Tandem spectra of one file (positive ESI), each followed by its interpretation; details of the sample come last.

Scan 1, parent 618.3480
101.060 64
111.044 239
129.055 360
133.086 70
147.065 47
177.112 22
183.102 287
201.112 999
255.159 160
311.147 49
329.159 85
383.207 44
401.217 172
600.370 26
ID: (AA-BD)3 cyclic, O=C1CCCCC(=O)OCCCCOC(=O)CCCCC(=O)OCCCCOC(=O)CCCCC(=O)OCCCCO1 or a close isomer (C30H48O12, [M+NH4]+). Likely class: Carboxylic acids and derivatives. It comes off at 0.5 min.
Assigned peaks: 101.060 C5H9O2+ | 111.044 C6H7O2+ | 129.055 C6H9O3+ | 133.086 C6H13O3+ | 147.065 C6H11O4+ | 183.102 C10H15O3+ | 201.112 C10H17O4+ | 255.159 C14H23O4+ | 311.147 C16H23O6+ | 329.159 C16H25O7+ | 383.207 C20H31O7+ | 401.217 C20H33O8+
Candidates for C30H48O12 [M+NH4]+, with the chance of each: 41% (AA-BD)3 cyclic, O=C1CCCCC(=O)OCCCCOC(=O)CCCCC(=O)OCCCCOC(=O)CCCCC(=O)OCCCCO1 | 59% not listed

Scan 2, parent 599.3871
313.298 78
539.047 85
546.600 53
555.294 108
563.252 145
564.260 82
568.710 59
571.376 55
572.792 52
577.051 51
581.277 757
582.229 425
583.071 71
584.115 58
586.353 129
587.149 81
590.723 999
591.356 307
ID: Unknown. It comes off at 0.5 min.

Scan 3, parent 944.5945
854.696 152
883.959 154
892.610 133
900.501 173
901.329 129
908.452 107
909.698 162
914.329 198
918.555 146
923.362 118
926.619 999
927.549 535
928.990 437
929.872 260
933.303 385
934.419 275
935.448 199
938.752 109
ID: Unknown. It comes off at 0.6 min.

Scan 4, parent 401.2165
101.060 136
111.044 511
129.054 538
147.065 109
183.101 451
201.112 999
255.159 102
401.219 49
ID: Composition C20H33O8+; not identified further. It comes off at 1.5 min.
Assigned peaks: 101.060 C5H9O2+ | 111.044 C6H7O2+ | 129.054 C6H9O3+ | 147.065 C6H11O4+ | 183.101 C10H15O3+ | 201.112 C10H17O4+ | 255.159 C14H23O4+ (loss of C6H10O4) | 401.219 precursor

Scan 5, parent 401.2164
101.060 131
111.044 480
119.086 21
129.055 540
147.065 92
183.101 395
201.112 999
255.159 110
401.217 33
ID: Composition C20H33O8+; not identified further. Likely class: Carboxylic acids and derivatives. It comes off at 2.6 min.
Assigned peaks: 101.060 C5H9O2+ | 111.044 C6H7O2+ | 129.055 C6H9O3+ | 147.065 C6H11O4+ | 183.101 C10H15O3+ | 201.112 C10H17O4+ | 255.159 C14H23O4+ (loss of C6H10O4) | 401.217 precursor

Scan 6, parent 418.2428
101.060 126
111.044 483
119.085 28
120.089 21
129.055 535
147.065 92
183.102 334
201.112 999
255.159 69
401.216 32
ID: Composition C20H36NO8+; not identified further. It comes off at 3.5 min.
Assigned peaks: 101.060 C5H9O2+ | 111.044 C6H7O2+ | 129.055 C6H9O3+ | 147.065 C6H11O4+ | 183.102 C10H15O3+ | 201.112 C10H17O4+ | 255.159 C14H23O4+ (loss of C6H13NO4)

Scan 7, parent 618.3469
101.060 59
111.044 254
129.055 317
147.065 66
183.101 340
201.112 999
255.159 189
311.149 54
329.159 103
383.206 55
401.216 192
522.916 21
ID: (AA-BD)3 cyclic, O=C1CCCCC(=O)OCCCCOC(=O)CCCCC(=O)OCCCCOC(=O)CCCCC(=O)OCCCCO1 or a close isomer (C30H48O12, [M+NH4]+). Likely class: Carboxylic acids and derivatives. It comes off at 3.5 min.
Assigned peaks: 101.060 C5H9O2+ | 111.044 C6H7O2+ | 129.055 C6H9O3+ | 147.065 C6H11O4+ | 183.101 C10H15O3+ | 201.112 C10H17O4+ | 255.159 C14H23O4+ | 311.149 C16H23O6+ | 329.159 C16H25O7+ | 383.206 C20H31O7+ | 401.216 C20H33O8+
Candidates for C30H48O12 [M+NH4]+, with the chance of each: 41% (AA-BD)3 cyclic, O=C1CCCCC(=O)OCCCCOC(=O)CCCCC(=O)OCCCCOC(=O)CCCCC(=O)OCCCCO1 | 59% not listed

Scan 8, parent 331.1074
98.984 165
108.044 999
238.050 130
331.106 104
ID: C20H15N2O3+; most likely C20H14N2O3 as [M+H]+. No structure assigned. It comes off at 3.7 min.
Assigned peaks: 108.044 C6H6NO+ | 238.050 C14H8NO3+ (loss of C6H7N) | 331.106 precursor

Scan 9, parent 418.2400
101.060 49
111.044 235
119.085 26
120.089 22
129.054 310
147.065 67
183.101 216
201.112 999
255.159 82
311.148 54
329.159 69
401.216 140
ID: Composition C20H36NO8+; not identified further. It comes off at 4.7 min.
Assigned peaks: 101.060 C5H9O2+ | 111.044 C6H7O2+ | 129.054 C6H9O3+ | 147.065 C6H11O4+ | 183.101 C10H15O3+ | 201.112 C10H17O4+ | 255.159 C14H23O4+ (loss of C6H13NO4) | 329.159 C16H25O7+ (loss of C4H11NO) | 401.216 C20H33O8+ (loss of NH3)

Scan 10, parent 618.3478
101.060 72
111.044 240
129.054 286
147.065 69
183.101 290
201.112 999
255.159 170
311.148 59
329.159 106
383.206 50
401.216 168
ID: (AA-BD)3 cyclic, O=C1CCCCC(=O)OCCCCOC(=O)CCCCC(=O)OCCCCOC(=O)CCCCC(=O)OCCCCO1 or a close isomer (C30H48O12, [M+NH4]+). Likely class: Carboxylic acids and derivatives. It comes off at 4.7 min.
Assigned peaks: 101.060 C5H9O2+ | 111.044 C6H7O2+ | 129.054 C6H9O3+ | 147.065 C6H11O4+ | 183.101 C10H15O3+ | 201.112 C10H17O4+ | 255.159 C14H23O4+ | 311.148 C16H23O6+ | 329.159 C16H25O7+ | 383.206 C20H31O7+ | 401.216 C20H33O8+
Candidates for C30H48O12 [M+NH4]+, with the chance of each: 41% (AA-BD)3 cyclic, O=C1CCCCC(=O)OCCCCOC(=O)CCCCC(=O)OCCCCOC(=O)CCCCC(=O)OCCCCO1 | 59% not listed

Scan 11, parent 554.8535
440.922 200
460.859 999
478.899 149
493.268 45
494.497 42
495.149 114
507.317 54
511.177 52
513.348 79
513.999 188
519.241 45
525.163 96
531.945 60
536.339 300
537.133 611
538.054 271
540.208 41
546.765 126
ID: No annotation. It comes off at 6.3 min.

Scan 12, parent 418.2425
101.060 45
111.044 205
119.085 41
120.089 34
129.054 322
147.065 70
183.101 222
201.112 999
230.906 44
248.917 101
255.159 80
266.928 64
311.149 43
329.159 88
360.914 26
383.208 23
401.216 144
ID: Composition C20H36NO8+; not identified further. It comes off at 6.8 min.
Assigned peaks: 101.060 C5H9O2+ | 111.044 C6H7O2+ | 119.085 C9H11+ | 129.054 C6H9O3+ | 147.065 C6H11O4+ | 183.101 C10H15O3+ | 201.112 C10H17O4+ | 255.159 C14H23O4+ (loss of C6H13NO4) | 329.159 C16H25O7+ (loss of C4H11NO) | 401.216 C20H33O8+ (loss of NH3)

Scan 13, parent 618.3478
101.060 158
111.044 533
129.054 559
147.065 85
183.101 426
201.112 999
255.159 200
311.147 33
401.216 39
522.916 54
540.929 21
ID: (AA-BD)3 cyclic, O=C1CCCCC(=O)OCCCCOC(=O)CCCCC(=O)OCCCCOC(=O)CCCCC(=O)OCCCCO1 or a close isomer (C30H48O12, [M+NH4]+). Likely class: Carboxylic acids and derivatives. It comes off at 7.1 min.
Assigned peaks: 101.060 C5H9O2+ | 111.044 C6H7O2+ | 129.054 C6H9O3+ | 147.065 C6H11O4+ | 183.101 C10H15O3+ | 201.112 C10H17O4+ | 255.159 C14H23O4+
Candidates for C30H48O12 [M+NH4]+, with the chance of each: 40% (AA-BD)3 cyclic, O=C1CCCCC(=O)OCCCCOC(=O)CCCCC(=O)OCCCCOC(=O)CCCCC(=O)OCCCCO1 | 60% not listed

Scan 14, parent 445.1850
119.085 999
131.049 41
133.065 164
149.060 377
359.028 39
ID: C24H29O8+; most likely C24H28O8 as [M+H]+. No structure assigned. It comes off at 7.3 min.
Assigned peaks: 119.085 C9H11+ | 131.049 C9H7O+ | 133.065 C9H9O+ | 149.060 C9H9O2+

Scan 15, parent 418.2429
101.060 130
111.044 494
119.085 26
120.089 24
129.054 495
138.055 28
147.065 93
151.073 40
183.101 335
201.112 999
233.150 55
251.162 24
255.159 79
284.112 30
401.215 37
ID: Composition C20H36NO8+; not identified further. It comes off at 7.7 min.
Assigned peaks: 101.060 C5H9O2+ | 111.044 C6H7O2+ | 129.054 C6H9O3+ | 147.065 C6H11O4+ | 183.101 C10H15O3+ | 201.112 C10H17O4+ | 255.159 C14H23O4+ (loss of C6H13NO4)

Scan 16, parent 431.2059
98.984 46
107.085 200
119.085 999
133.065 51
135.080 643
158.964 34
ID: Composition C24H31O7+; not identified further. It comes off at 8.0 min.
Assigned peaks: 107.085 C8H11+ | 119.085 C9H11+ | 133.065 C9H9O+ | 135.080 C9H11O+

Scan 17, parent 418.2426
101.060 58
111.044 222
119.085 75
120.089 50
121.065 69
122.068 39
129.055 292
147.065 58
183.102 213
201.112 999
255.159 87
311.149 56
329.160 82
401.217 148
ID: Composition C20H36NO8+; not identified further. It comes off at 8.8 min.
Assigned peaks: 101.060 C5H9O2+ | 111.044 C6H7O2+ | 119.085 C9H11+ | 121.065 C8H9O+ | 129.055 C6H9O3+ | 147.065 C6H11O4+ | 183.102 C10H15O3+ | 201.112 C10H17O4+ | 255.159 C14H23O4+ (loss of C6H13NO4) | 329.160 C16H25O7+ (loss of C4H11NO) | 401.217 C20H33O8+ (loss of NH3)

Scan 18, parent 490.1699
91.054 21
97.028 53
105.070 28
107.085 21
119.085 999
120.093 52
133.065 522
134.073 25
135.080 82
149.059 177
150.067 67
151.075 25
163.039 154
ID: Formula only (level 4): ion C24H28NO10+; adduct uncertain. It comes off at 8.9 min.
Assigned peaks: 97.028 C5H5O2+ | 119.085 C9H11+ | 133.065 C9H9O+ | 135.080 C9H11O+ | 149.059 C9H9O2+ | 163.039 C9H7O3+

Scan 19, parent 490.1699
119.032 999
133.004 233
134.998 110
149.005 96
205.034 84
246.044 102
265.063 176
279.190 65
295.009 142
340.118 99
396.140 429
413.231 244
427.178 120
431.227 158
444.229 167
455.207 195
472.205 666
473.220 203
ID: Unknown. It comes off at 8.9 min.

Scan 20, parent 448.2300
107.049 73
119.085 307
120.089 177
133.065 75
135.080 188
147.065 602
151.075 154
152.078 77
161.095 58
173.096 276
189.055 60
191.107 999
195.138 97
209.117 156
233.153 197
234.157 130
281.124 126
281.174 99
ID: C24H34NO7+; most likely C24H30O7 as [M+NH4]+. No structure assigned. Likely class: Benzene and substituted derivatives. It comes off at 9.3 min.
Assigned peaks: 107.049 C7H7O+ | 119.085 C9H11+ | 133.065 C9H9O+ | 135.080 C9H11O+ | 147.065 C6H11O4+ | 151.075 C9H11O2+ | 161.095 C11H13O+ | 173.096 C12H13O+ | 189.055 C11H9O3+ | 191.107 C12H15O2+ | 195.138 C12H19O2+ | 209.117 C12H17O3+ | 233.153 C15H21O2+ | 281.174 C16H25O4+ (loss of C8H9NO3)

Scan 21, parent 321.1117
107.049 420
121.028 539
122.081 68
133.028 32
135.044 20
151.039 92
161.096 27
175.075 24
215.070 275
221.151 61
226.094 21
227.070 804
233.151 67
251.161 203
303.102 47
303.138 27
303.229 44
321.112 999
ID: Composition C20H17O4+; not identified further. It comes off at 9.3 min.
Assigned peaks: 107.049 C7H7O+ | 121.028 C7H5O2+ | 133.028 C8H5O2+ (loss of C12H12O2) | 151.039 C8H7O3+ (loss of C12H10O) | 215.070 C13H11O3+ (loss of C7H6O) | 227.070 C14H11O3+ (loss of C6H6O) | 303.102 C20H15O3+ (loss of H2O) | 321.112 precursor

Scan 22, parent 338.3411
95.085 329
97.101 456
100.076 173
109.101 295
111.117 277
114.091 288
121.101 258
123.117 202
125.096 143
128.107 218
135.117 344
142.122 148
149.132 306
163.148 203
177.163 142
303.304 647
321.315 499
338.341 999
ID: C22H44NO+; most likely C22H43NO as [M+H]+. No structure assigned. It comes off at 9.7 min.
Assigned peaks: 95.085 C7H11+ | 97.101 C7H13+ | 100.076 C5H10NO+ | 109.101 C8H13+ | 111.117 C8H15+ | 114.091 C6H12NO+ | 121.101 C9H13+ | 123.117 C9H15+ | 125.096 C8H13O+ | 128.107 C7H14NO+ | 135.117 C10H15+ | 142.122 C8H16NO+ (loss of C14H28) | 149.132 C11H17+ (loss of C11H27NO) | 163.148 C12H19+ (loss of C10H25NO) | 177.163 C13H21+ (loss of C9H23NO) | 303.304 C22H39+ (loss of H2O + NH3) | 321.315 C22H41O+ (loss of NH3) | 338.341 precursor

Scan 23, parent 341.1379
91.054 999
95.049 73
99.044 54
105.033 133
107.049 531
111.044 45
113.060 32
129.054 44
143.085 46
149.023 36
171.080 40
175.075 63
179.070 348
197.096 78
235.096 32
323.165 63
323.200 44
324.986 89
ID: C20H21O5+; most likely C20H20O5 as [M+H]+. No structure assigned. It comes off at 10.3 min.
Assigned peaks: 91.054 C7H7+ | 95.049 C6H7O+ | 99.044 C5H7O2+ | 105.033 C7H5O+ | 107.049 C7H7O+ | 111.044 C6H7O2+ | 129.054 C6H9O3+ | 143.085 C11H11+ (loss of C9H10O5) | 175.075 C11H11O2+ (loss of C9H10O3) | 179.070 C10H11O3+ (loss of C10H10O2) | 197.096 C14H13O+ (loss of C6H8O4)

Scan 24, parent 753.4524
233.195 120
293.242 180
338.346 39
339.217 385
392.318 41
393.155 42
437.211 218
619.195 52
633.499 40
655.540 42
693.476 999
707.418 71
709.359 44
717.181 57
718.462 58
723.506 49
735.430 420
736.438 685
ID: Unassigned. It comes off at 10.6 min.

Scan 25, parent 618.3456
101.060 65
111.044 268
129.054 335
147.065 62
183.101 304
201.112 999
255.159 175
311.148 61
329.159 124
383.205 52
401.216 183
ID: (AA-BD)3 cyclic, O=C1CCCCC(=O)OCCCCOC(=O)CCCCC(=O)OCCCCOC(=O)CCCCC(=O)OCCCCO1 or a close isomer (C30H48O12, [M+NH4]+). Likely class: Carboxylic acids and derivatives. It comes off at 10.7 min.
Assigned peaks: 101.060 C5H9O2+ | 111.044 C6H7O2+ | 129.054 C6H9O3+ | 147.065 C6H11O4+ | 183.101 C10H15O3+ | 201.112 C10H17O4+ | 255.159 C14H23O4+ | 311.148 C16H23O6+ | 329.159 C16H25O7+ | 383.205 C20H31O7+ | 401.216 C20H33O8+
Candidates for C30H48O12 [M+NH4]+, with the chance of each: 41% (AA-BD)3 cyclic, O=C1CCCCC(=O)OCCCCOC(=O)CCCCC(=O)OCCCCOC(=O)CCCCC(=O)OCCCCO1 | 59% not listed

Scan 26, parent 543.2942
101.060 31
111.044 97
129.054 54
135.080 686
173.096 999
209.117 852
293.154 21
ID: Best ion formula, uncertain: C31H43O8+. It comes off at 10.9 min.
Assigned peaks: 111.044 C6H7O2+ | 129.054 C6H9O3+ | 135.080 C9H11O+ | 173.096 C12H13O+ | 209.117 C12H17O3+

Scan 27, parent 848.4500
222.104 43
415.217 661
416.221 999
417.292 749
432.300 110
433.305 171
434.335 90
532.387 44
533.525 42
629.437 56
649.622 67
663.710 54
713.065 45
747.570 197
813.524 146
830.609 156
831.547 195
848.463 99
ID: No annotation. It comes off at 11.1 min.

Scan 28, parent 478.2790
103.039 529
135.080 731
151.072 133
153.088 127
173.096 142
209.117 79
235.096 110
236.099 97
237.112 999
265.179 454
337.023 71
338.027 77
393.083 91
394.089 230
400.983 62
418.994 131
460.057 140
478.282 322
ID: C26H40NO7+; most likely C26H36O7 as [M+NH4]+. No structure assigned. Likely class: Benzene and substituted derivatives. It comes off at 11.6 min.
Assigned peaks: 103.039 C4H7O3+ | 135.080 C9H11O+ | 173.096 C12H13O+ | 209.117 C12H17O3+ | 235.096 C13H15O4+ | 237.112 C13H17O4+ | 265.179 C16H25O3+ | 478.282 precursor
Candidates for C26H36O7 [M+NH4]+, with the chance of each: 16% CCCCOCC(O)COc1ccc(C(C)(C)c2ccc(OCC(O)COC=O)cc2)cc1 (in silico) | 5% CC(C)COCC(O)COc1ccc(C(C)(C)c2ccc(OCC(O)COC=O)cc2)cc1 (in silico) | 79% not listed

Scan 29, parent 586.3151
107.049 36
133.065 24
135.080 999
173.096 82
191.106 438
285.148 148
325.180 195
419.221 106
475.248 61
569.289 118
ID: C36H44NO6+; most likely C36H40O6 as [M+NH4]+. No structure assigned. Likely class: Benzene and substituted derivatives. It comes off at 12.6 min.
Assigned peaks: 135.080 C9H11O+ | 173.096 C12H13O+ | 191.106 C12H15O2+ | 285.148 C18H21O3+ | 325.180 C21H25O3+ | 419.221 C27H31O4+ (loss of C9H13NO2) | 475.248 C30H35O5+ (loss of C6H9NO) | 569.289 C36H41O6+ (loss of NH3)
Candidates for C36H40O6 [M+NH4]+, with the chance of each: 56% CC(C)(c1ccc(O)cc1)c1ccc(OCC(O)COc2ccc(C(C)(C)c3ccc(OCC4CO4)cc3)cc2)cc1 | 12% CC1(C)c2ccc(cc2)OCC(O)COc2ccc(cc2)C(C)(C)c2ccc(cc2)OCC(O)COc2ccc1cc2 | 32% not listed

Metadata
Source: Homo sapiens
MS platform: LTQ Orbitrap Velos
Preparation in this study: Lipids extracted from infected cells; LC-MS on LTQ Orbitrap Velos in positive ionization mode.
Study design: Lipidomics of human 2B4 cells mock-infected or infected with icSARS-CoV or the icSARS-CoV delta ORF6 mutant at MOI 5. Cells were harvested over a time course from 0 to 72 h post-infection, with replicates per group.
This injection: method: lipidomics, positive ionization, LTQ Orbitrap Velos; strain: 2B4; treatment: icSARS-CoV delta ORF6 mutant infection; material: cells; time: 12 h post-infection; dose: MOI 5
Dataset: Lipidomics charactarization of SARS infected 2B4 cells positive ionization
Tags: proteomics
